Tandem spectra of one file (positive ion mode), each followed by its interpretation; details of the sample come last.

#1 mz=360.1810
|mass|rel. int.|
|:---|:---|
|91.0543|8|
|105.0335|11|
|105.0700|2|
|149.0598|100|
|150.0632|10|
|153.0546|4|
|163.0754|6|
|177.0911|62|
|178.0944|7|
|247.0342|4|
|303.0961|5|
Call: Likely formula C20H22O5 ([M+NH4]+, ion C20H26NO5+). Eluted at 241 s.
Fragment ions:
- 91.0543 = C7H7+
- 105.0335 = C7H5O+
- 149.0598 = C9H9O2+
- 163.0754 = C10H11O2+
- 177.0911 = C11H13O2+
Candidates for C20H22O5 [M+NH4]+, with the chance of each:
- O=C(CCc1ccccc1)OCCOCCOC(=O)c1ccccc1 (in silico) 0.17
- Di(propylene glycol) dibenzoate, CC(COCC(C)OC(=O)c1ccccc1)OC(=O)c1ccccc1 0.06
- not listed 0.77

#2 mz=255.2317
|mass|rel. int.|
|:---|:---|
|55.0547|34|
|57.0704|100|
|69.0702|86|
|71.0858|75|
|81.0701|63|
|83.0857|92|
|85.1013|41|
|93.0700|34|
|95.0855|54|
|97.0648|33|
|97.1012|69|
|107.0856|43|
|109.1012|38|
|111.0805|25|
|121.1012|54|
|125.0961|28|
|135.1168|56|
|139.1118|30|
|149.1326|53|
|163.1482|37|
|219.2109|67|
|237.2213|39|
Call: The ion is C16H31O2+. Eluted at 243 s.
Fragment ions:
- 55.0547 = C4H7+
- 57.0704 = C4H9+
- 69.0702 = C5H9+
- 71.0858 = C5H11+
- 81.0701 = C6H9+
- 83.0857 = C6H11+
- 85.1013 = C6H13+
- 93.0700 = C7H9+
- 95.0855 = C7H11+
- 97.0648 = C6H9O+
- 97.1012 = C7H13+
- 107.0856 = C8H11+
- 109.1012 = C8H13+
- 111.0805 = C7H11O+
- 121.1012 = C9H13+
- 125.0961 = C8H13O+
- 135.1168 = C10H15+
- 139.1118 = C9H15O+
- 219.2109 = C16H27+
- 237.2213 = C16H29O+

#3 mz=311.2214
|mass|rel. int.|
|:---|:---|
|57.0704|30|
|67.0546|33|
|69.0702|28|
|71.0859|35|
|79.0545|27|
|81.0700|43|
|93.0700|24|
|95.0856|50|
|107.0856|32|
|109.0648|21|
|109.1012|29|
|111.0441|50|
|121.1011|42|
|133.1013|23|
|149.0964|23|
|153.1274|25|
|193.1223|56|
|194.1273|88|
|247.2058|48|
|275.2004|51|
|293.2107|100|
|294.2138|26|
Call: The ion is C18H31O4+. Eluted at 243 s.
Fragment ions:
- 57.0704 = C4H9+
- 67.0546 = C5H7+
- 69.0702 = C5H9+
- 71.0859 = C5H11+
- 79.0545 = C6H7+
- 81.0700 = C6H9+
- 93.0700 = C7H9+
- 95.0856 = C7H11+
- 107.0856 = C8H11+
- 109.0648 = C7H9O+
- 109.1012 = C8H13+
- 111.0441 = C6H7O2+
- 121.1011 = C9H13+
- 133.1013 = C10H13+
- 149.0964 = C10H13O+
- 153.1274 = C10H17O+
- 193.1223 = C12H17O2+
- 247.2058 = C17H27O+
- 275.2004 = C18H27O2+
- 293.2107 = C18H29O3+

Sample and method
Organism or sample type: Homo sapiens
Instrument: Q Exactive
Sample: time: day 5; material: oral cavity swab; extract: ethanol-water (9:1); method: C18 reverse phase, positive ESI, Q Exactive
Keywords: SEED, untargeted metabolomics, fecal
